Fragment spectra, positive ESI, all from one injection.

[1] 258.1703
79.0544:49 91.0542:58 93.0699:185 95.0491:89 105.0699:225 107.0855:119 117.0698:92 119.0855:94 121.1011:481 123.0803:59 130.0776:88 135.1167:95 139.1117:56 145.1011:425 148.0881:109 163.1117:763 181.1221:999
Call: Likely formula C13H20O4 ([M+NH4]+, ion C13H24NO4+). Retention time: 365 s.
Assigned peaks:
  181.1221 = C11H17O2+ (loss of C2H7NO2)
  163.1117 = C11H15O+ (loss of C2H9NO3)
  148.0881 = C10H12O+•
  139.1117 = C9H15O+ (loss of C4H9NO3)
  135.1167 = C10H15+ (loss of C3H9NO4)
  119.0855 = C9H11+ (loss of C4H13NO4)
  117.0698 = C9H9+ (loss of C4H15NO4)
  107.0855 = C8H11+ (loss of C5H13NO4)
  105.0699 = C8H9+ (loss of C5H15NO4)
  95.0491 = C6H7O+ (loss of C7H17NO3)
  93.0699 = C7H9+ (loss of C6H15NO4)
  91.0542 = C7H7+ (loss of C6H17NO4)
  79.0544 = C6H7+ (loss of C7H17NO4)

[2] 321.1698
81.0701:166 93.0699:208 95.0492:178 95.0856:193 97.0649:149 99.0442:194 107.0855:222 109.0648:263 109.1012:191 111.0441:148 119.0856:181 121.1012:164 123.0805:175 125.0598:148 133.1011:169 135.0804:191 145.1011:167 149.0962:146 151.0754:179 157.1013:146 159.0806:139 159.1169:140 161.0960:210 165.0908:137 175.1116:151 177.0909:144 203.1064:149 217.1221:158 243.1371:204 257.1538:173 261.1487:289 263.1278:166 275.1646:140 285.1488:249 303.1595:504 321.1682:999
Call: The ion is C18H25O5+. Retention time: 367 s.
Assigned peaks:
  321.1682 = C18H25O5+ precursor
  303.1595 = C18H23O4+ (loss of H2O)
  285.1488 = C18H21O3+ (loss of 2 H2O)
  275.1646 = C17H23O3+ (loss of CH2O2)
  263.1278 = C15H19O4+ (loss of C3H6O)
  261.1487 = C16H21O3+ (loss of C2H4O2)
  257.1538 = C17H21O2+ (loss of CH2O2 + H2O)
  243.1371 = C16H19O2+ (loss of C2H6O3)
  217.1221 = C14H17O2+ (loss of C4H8O3)
  203.1064 = C13H15O2+ (loss of C5H10O3)
  177.0909 = C11H13O2+ (loss of C7H12O3)
  175.1116 = C12H15O+ (loss of C6H10O4)
  165.0908 = C10H13O2+ (loss of C8H12O3)
  161.0960 = C11H13O+ (loss of C7H12O4)
  159.1169 = C12H15+ (loss of C6H10O5)
  159.0806 = C11H11O+ (loss of C7H14O4)
  157.1013 = C12H13+ (loss of C6H12O5)
  151.0754 = C9H11O2+ (loss of C9H14O3)
  149.0962 = C10H13O+ (loss of C8H12O4)
  125.0598 = C7H9O2+ (loss of C11H16O3)
  119.0856 = C9H11+
  111.0441 = C6H7O2+
  109.1012 = C8H13+
  109.0648 = C7H9O+
  107.0855 = C8H11+
  99.0442 = C5H7O2+
  97.0649 = C6H9O+
  95.0856 = C7H11+
  95.0492 = C6H7O+
  93.0699 = C7H9+
  81.0701 = C6H9+

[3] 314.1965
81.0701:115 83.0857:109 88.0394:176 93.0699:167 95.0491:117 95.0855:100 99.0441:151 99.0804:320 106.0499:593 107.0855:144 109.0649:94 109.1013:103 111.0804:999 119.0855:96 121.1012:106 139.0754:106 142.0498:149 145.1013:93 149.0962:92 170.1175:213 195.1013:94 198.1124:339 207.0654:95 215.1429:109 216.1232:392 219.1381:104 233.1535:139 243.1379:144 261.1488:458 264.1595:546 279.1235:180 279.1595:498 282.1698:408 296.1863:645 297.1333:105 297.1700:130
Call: The ion is C16H28NO5+. Retention time: 368 s.
Assigned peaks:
  297.1700 = C16H25O5+ (loss of NH3)
  296.1863 = C16H26NO4+ (loss of H2O)
  282.1698 = C15H24NO4+ (loss of CH4O)
  279.1595 = C16H23O4+ (loss of H2O + NH3)
  264.1595 = C15H22NO3+ (loss of CH6O2)
  261.1488 = C16H21O3+ (loss of 2 H2O + NH3)
  243.1379 = C16H19O2+ (loss of H9NO3)
  233.1535 = C15H21O2+ (loss of CH7NO3)
  219.1381 = C14H19O2+ (loss of C2H9NO3)
  216.1232 = C10H18NO4+ (loss of C6H10O)
  215.1429 = C15H19O+ (loss of CH9NO4)
  198.1124 = C10H16NO3+ (loss of C6H12O2)
  195.1013 = C11H15O3+ (loss of C5H13NO2)
  170.1175 = C9H16NO2+ (loss of C7H12O3)
  149.0962 = C10H13O+ (loss of C6H15NO4)
  142.0498 = C6H8NO3+ (loss of C10H20O2)
  139.0754 = C8H11O2+ (loss of C8H17NO3)
  119.0855 = C9H11+ (loss of C7H17NO5)
  111.0804 = C7H11O+
  109.1013 = C8H13+
  109.0649 = C7H9O+
  107.0855 = C8H11+
  106.0499 = C3H8NO3+
  99.0804 = C6H11O+
  99.0441 = C5H7O2+
  95.0855 = C7H11+
  95.0491 = C6H7O+
  93.0699 = C7H9+
  88.0394 = C3H6NO2+
  83.0857 = C6H11+
  81.0701 = C6H9+

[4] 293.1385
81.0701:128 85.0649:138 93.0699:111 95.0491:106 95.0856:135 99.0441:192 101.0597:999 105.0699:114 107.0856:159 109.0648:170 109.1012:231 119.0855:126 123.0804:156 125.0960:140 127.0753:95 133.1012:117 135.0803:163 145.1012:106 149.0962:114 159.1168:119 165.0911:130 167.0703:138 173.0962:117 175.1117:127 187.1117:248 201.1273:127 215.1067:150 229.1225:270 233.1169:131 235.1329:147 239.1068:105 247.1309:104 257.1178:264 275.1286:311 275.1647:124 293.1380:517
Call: The ion is C16H21O5+. Retention time: 366 s.
Assigned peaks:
  293.1380 = C16H21O5+ precursor
  275.1286 = C16H19O4+ (loss of H2O)
  257.1178 = C16H17O3+ (loss of 2 H2O)
  239.1068 = C16H15O2+ (loss of 3 H2O)
  235.1329 = C14H19O3+ (loss of C2H2O2)
  233.1169 = C14H17O3+ (loss of C2H4O2)
  229.1225 = C15H17O2+ (loss of CH2O2 + H2O)
  215.1067 = C14H15O2+ (loss of C2H6O3)
  201.1273 = C14H17O+ (loss of C2H4O4)
  187.1117 = C13H15O+ (loss of C3H6O4)
  175.1117 = C12H15O+ (loss of C4H6O4)
  173.0962 = C12H13O+ (loss of C4H8O4)
  167.0703 = C9H11O3+ (loss of C7H10O2)
  165.0911 = C10H13O2+ (loss of C6H8O3)
  159.1168 = C12H15+ (loss of C4H6O5)
  149.0962 = C10H13O+ (loss of C6H8O4)
  127.0753 = C7H11O2+ (loss of C9H10O3)
  125.0960 = C8H13O+ (loss of C8H8O4)
  119.0855 = C9H11+ (loss of C7H10O5)
  109.1012 = C8H13+ (loss of C8H8O5)
  109.0648 = C7H9O+ (loss of C9H12O4)
  107.0856 = C8H11+ (loss of C8H10O5)
  105.0699 = C8H9+ (loss of C8H12O5)
  101.0597 = C5H9O2+ (loss of C11H12O3)
  99.0441 = C5H7O2+ (loss of C11H14O3)
  95.0856 = C7H11+ (loss of C9H10O5)
  95.0491 = C6H7O+ (loss of C10H14O4)
  93.0699 = C7H9+
  85.0649 = C5H9O+
  81.0701 = C6H9+

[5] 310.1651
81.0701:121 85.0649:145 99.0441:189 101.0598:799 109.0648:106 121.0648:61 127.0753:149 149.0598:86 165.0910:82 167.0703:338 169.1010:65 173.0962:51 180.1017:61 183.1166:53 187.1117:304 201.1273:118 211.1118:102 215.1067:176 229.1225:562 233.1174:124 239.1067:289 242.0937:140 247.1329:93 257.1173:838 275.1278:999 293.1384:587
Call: The ion is C16H24NO5+. Retention time: 366 s.
Assigned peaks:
  293.1384 = C16H21O5+ (loss of NH3)
  275.1278 = C16H19O4+ (loss of H2O + NH3)
  257.1173 = C16H17O3+ (loss of 2 H2O + NH3)
  247.1329 = C15H19O3+ (loss of CH5NO2)
  242.0937 = C15H14O3+•
  239.1067 = C16H15O2+ (loss of H9NO3)
  233.1174 = C14H17O3+ (loss of C2H7NO2)
  229.1225 = C15H17O2+ (loss of CH7NO3)
  215.1067 = C14H15O2+ (loss of C2H9NO3)
  211.1118 = C15H15O+ (loss of CH9NO4)
  201.1273 = C14H17O+ (loss of C2H7NO4)
  187.1117 = C13H15O+ (loss of C3H9NO4)
  183.1166 = C14H15+ (loss of C2H9NO5)
  180.1017 = C10H14NO2+ (loss of C6H10O3)
  173.0962 = C12H13O+ (loss of C4H11NO4)
  169.1010 = C13H13+ (loss of C3H11NO5)
  167.0703 = C9H11O3+ (loss of C7H13NO2)
  165.0910 = C10H13O2+ (loss of C6H11NO3)
  149.0598 = C9H9O2+ (loss of C7H15NO3)
  127.0753 = C7H11O2+ (loss of C9H13NO3)
  121.0648 = C8H9O+ (loss of C8H15NO4)
  109.0648 = C7H9O+
  101.0598 = C5H9O2+
  99.0441 = C5H7O2+
  85.0649 = C5H9O+
  81.0701 = C6H9+

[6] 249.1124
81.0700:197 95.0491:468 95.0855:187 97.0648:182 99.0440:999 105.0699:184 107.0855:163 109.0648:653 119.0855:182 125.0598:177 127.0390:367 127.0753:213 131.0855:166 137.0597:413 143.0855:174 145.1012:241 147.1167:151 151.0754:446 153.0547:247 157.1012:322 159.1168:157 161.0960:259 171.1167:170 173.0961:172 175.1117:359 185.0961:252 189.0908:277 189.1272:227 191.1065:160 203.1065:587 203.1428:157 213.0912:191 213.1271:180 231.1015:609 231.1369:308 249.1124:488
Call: The ion is C14H17O4+. Retention time: 364 s.
Assigned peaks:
  249.1124 = C14H17O4+ precursor
  231.1015 = C14H15O3+ (loss of H2O)
  213.0912 = C14H13O2+ (loss of 2 H2O)
  203.1065 = C13H15O2+ (loss of CH2O2)
  191.1065 = C12H15O2+ (loss of C2H2O2)
  189.0908 = C12H13O2+ (loss of C2H4O2)
  185.0961 = C13H13O+ (loss of CH2O2 + H2O)
  175.1117 = C12H15O+ (loss of C2H2O3)
  173.0961 = C12H13O+ (loss of C2H4O3)
  171.1167 = C13H15+ (loss of CH2O4)
  161.0960 = C11H13O+ (loss of C3H4O3)
  159.1168 = C12H15+ (loss of C2H2O4)
  157.1012 = C12H13+ (loss of C2H4O4)
  153.0547 = C8H9O3+ (loss of C6H8O)
  151.0754 = C9H11O2+ (loss of C5H6O2)
  147.1167 = C11H15+ (loss of C3H2O4)
  143.0855 = C11H11+ (loss of C3H6O4)
  137.0597 = C8H9O2+ (loss of C6H8O2)
  131.0855 = C10H11+ (loss of C4H6O4)
  127.0753 = C7H11O2+ (loss of C7H6O2)
  127.0390 = C6H7O3+ (loss of C8H10O)
  125.0598 = C7H9O2+ (loss of C7H8O2)
  119.0855 = C9H11+ (loss of C5H6O4)
  109.0648 = C7H9O+ (loss of C7H8O3)
  107.0855 = C8H11+ (loss of C6H6O4)
  105.0699 = C8H9+ (loss of C6H8O4)
  99.0440 = C5H7O2+ (loss of C9H10O2)
  97.0648 = C6H9O+ (loss of C8H8O3)
  95.0855 = C7H11+ (loss of C7H6O4)
  95.0491 = C6H7O+ (loss of C8H10O3)
  81.0700 = C6H9+ (loss of C8H8O4)

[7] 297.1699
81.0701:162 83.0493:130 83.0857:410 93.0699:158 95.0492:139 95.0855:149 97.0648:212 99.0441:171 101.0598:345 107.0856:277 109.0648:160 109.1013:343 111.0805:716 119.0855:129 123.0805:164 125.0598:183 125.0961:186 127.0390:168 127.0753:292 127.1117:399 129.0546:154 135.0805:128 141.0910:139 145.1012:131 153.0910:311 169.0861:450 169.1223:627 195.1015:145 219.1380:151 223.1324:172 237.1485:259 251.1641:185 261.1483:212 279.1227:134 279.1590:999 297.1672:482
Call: The ion is C16H25O5+. Retention time: 367 s.
Assigned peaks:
  297.1672 = C16H25O5+ precursor
  279.1590 = C16H23O4+ (loss of H2O)
  261.1483 = C16H21O3+ (loss of 2 H2O)
  251.1641 = C15H23O3+ (loss of CH2O2)
  237.1485 = C14H21O3+ (loss of C2H4O2)
  223.1324 = C13H19O3+ (loss of C3H6O2)
  219.1380 = C14H19O2+ (loss of C2H6O3)
  195.1015 = C11H15O3+ (loss of C5H10O2)
  169.1223 = C10H17O2+ (loss of C6H8O3)
  169.0861 = C9H13O3+ (loss of C7H12O2)
  153.0910 = C9H13O2+ (loss of C7H12O3)
  141.0910 = C8H13O2+ (loss of C8H12O3)
  129.0546 = C6H9O3+ (loss of C10H16O2)
  127.1117 = C8H15O+ (loss of C8H10O4)
  127.0753 = C7H11O2+ (loss of C9H14O3)
  127.0390 = C6H7O3+ (loss of C10H18O2)
  125.0961 = C8H13O+ (loss of C8H12O4)
  125.0598 = C7H9O2+ (loss of C9H16O3)
  119.0855 = C9H11+ (loss of C7H14O5)
  111.0805 = C7H11O+ (loss of C9H14O4)
  109.1013 = C8H13+ (loss of C8H12O5)
  109.0648 = C7H9O+ (loss of C9H16O4)
  107.0856 = C8H11+ (loss of C8H14O5)
  101.0598 = C5H9O2+ (loss of C11H16O3)
  99.0441 = C5H7O2+ (loss of C11H18O3)
  97.0648 = C6H9O+
  95.0855 = C7H11+
  95.0492 = C6H7O+
  93.0699 = C7H9+
  83.0857 = C6H11+
  83.0493 = C5H7O+
  81.0701 = C6H9+

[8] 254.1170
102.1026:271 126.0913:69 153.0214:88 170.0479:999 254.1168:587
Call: C11H16ClN5, seen as [M+H]+. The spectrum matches Proguanil, NC(=NC(N)=NC(C)C)Nc1ccc(Cl)cc1 (MSI level 2). Belongs to Organonitrogen compounds. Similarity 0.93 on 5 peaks. Retention time: 367 s.
Assigned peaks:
  254.1168 = C11H17ClN5+ precursor
  170.0479 = C7H9ClN3+ (piece *N=C(N)Nc1ccc(Cl)cc1)
  153.0214 = C7H6ClN2+ (loss of C4H11N3)
  102.1026 = C4H12N3+ (loss of C7H5ClN2)

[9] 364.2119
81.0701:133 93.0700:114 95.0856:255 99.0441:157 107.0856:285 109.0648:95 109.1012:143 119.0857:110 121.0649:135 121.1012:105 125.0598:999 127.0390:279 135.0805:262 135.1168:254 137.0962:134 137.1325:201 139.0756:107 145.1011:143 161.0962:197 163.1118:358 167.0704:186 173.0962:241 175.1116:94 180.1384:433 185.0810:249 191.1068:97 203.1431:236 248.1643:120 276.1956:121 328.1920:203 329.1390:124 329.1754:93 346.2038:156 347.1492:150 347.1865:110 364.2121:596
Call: The ion is C20H30NO5+. Retention time: 363 s.
Assigned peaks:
  364.2121 = C20H30NO5+ precursor
  347.1865 = C20H27O5+ (loss of NH3)
  329.1754 = C20H25O4+ (loss of H2O + NH3)
  276.1956 = C17H26NO2+ (loss of C3H4O3)
  248.1643 = C15H22NO2+ (loss of C5H8O3)
  203.1431 = C14H19O+ (loss of C6H11NO4)
  191.1068 = C12H15O2+ (loss of C8H15NO3)
  185.0810 = C9H13O4+ (loss of C11H17NO)
  180.1384 = C11H18NO+ (loss of C9H12O4)
  175.1116 = C12H15O+ (loss of C8H15NO4)
  173.0962 = C12H13O+ (loss of C8H17NO4)
  167.0704 = C9H11O3+ (loss of C11H19NO2)
  163.1118 = C11H15O+
  161.0962 = C11H13O+
  139.0756 = C8H11O2+
  137.1325 = C10H17+
  137.0962 = C9H13O+
  135.1168 = C10H15+
  127.0390 = C6H7O3+
  125.0598 = C7H9O2+
  121.0649 = C8H9O+
  119.0857 = C9H11+
  109.1012 = C8H13+
  109.0648 = C7H9O+
  107.0856 = C8H11+
  99.0441 = C5H7O2+
  95.0856 = C7H11+
  93.0700 = C7H9+
  81.0701 = C6H9+

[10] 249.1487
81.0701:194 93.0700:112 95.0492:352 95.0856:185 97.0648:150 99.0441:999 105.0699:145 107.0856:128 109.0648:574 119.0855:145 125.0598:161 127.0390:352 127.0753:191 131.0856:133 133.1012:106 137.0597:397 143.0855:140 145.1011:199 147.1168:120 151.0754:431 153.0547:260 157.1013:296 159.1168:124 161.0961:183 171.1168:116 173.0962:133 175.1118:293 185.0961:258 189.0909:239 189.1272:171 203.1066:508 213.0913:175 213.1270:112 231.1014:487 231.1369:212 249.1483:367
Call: The ion is C15H21O3+. Retention time: 363 s.
Assigned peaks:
  249.1483 = C15H21O3+ precursor
  213.1270 = C15H17O+ (loss of 2 H2O)
  203.1066 = C13H15O2+ (loss of C2H6O)
  189.1272 = C13H17O+ (loss of C2H4O2)
  189.0909 = C12H13O2+ (loss of C3H8O)
  185.0961 = C13H13O+ (loss of C2H8O2)
  175.1118 = C12H15O+ (loss of C3H6O2)
  173.0962 = C12H13O+ (loss of C3H8O2)
  171.1168 = C13H15+ (loss of C2H6O3)
  161.0961 = C11H13O+ (loss of C4H8O2)
  159.1168 = C12H15+ (loss of C3H6O3)
  157.1013 = C12H13+ (loss of C3H8O3)
  153.0547 = C8H9O3+ (loss of C7H12)
  151.0754 = C9H11O2+ (loss of C6H10O)
  147.1168 = C11H15+ (loss of C4H6O3)
  143.0855 = C11H11+ (loss of C4H10O3)
  137.0597 = C8H9O2+ (loss of C7H12O)
  131.0856 = C10H11+ (loss of C5H10O3)
  127.0753 = C7H11O2+ (loss of C8H10O)
  127.0390 = C6H7O3+ (loss of C9H14)
  125.0598 = C7H9O2+ (loss of C8H12O)
  119.0855 = C9H11+ (loss of C6H10O3)
  109.0648 = C7H9O+ (loss of C8H12O2)
  107.0856 = C8H11+ (loss of C7H10O3)
  105.0699 = C8H9+ (loss of C7H12O3)
  99.0441 = C5H7O2+ (loss of C10H14O)
  97.0648 = C6H9O+ (loss of C9H12O2)
  95.0856 = C7H11+ (loss of C8H10O3)
  95.0492 = C6H7O+ (loss of C9H14O2)
  93.0700 = C7H9+ (loss of C8H12O3)
  81.0701 = C6H9+ (loss of C9H12O3)

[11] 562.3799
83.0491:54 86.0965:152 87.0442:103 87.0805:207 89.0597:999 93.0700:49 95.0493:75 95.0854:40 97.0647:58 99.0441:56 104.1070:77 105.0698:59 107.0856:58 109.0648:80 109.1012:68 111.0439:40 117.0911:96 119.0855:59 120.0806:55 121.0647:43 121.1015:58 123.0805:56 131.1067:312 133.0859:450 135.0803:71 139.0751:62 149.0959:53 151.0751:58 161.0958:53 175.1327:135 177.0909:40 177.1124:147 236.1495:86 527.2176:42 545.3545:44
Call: Likely formula C25H52O12 ([M+NH4]+, ion C25H56NO12+). Likely class: Organooxygen compounds. Retention time: 362 s.
Possible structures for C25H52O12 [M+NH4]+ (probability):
  CCCOCCOCCOCCOCCOCCOCCOCCOCCOCCOCCOCCO (0.24)
  CC(C)OCCOCCOCCOCCOCCOCCOCCOCCOCCOCCOCCO (0.13)
  other (0.63)
Assigned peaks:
  545.3545 = C25H53O12+ (loss of NH3)
  236.1495 = C10H22NO5+
  177.1124 = C8H17O4+
  177.0909 = C11H13O2+
  175.1327 = C9H19O3+
  161.0958 = C11H13O+
  151.0751 = C9H11O2+
  149.0959 = C10H13O+
  139.0751 = C8H11O2+
  131.1067 = C7H15O2+
  121.0647 = C8H9O+
  119.0855 = C9H11+
  117.0911 = C6H13O2+
  111.0439 = C6H7O2+
  109.1012 = C8H13+
  109.0648 = C7H9O+
  107.0856 = C8H11+
  105.0698 = C8H9+
  99.0441 = C5H7O2+
  97.0647 = C6H9O+
  95.0854 = C7H11+
  95.0493 = C6H7O+
  93.0700 = C7H9+
  89.0597 = C4H9O2+
  87.0805 = C5H11O+
  87.0442 = C4H7O2+
  83.0491 = C5H7O+

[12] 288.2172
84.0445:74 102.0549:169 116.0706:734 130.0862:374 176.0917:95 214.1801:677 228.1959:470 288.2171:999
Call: The ion is C15H30NO4+. Retention time: 361 s.
Assigned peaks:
  288.2171 = C15H30NO4+ precursor
  228.1959 = C13H26NO2+ (loss of C2H4O2)
  214.1801 = C12H24NO2+ (loss of C3H6O2)
  176.0917 = C7H14NO4+ (loss of C8H16)
  130.0862 = C6H12NO2+ (loss of C9H18O2)
  116.0706 = C5H10NO2+ (loss of C10H20O2)
  102.0549 = C4H8NO2+ (loss of C11H22O2)
  84.0445 = C4H6NO+

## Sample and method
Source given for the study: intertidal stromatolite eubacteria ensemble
Acquired on: Q Exactive
Study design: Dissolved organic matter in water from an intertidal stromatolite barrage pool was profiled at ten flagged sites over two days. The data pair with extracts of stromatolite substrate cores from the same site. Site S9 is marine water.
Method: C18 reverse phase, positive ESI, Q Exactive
Site: S7
Setting: stromatolite barrage pool
Material: pool water (dissolved organic matter)
Dataset: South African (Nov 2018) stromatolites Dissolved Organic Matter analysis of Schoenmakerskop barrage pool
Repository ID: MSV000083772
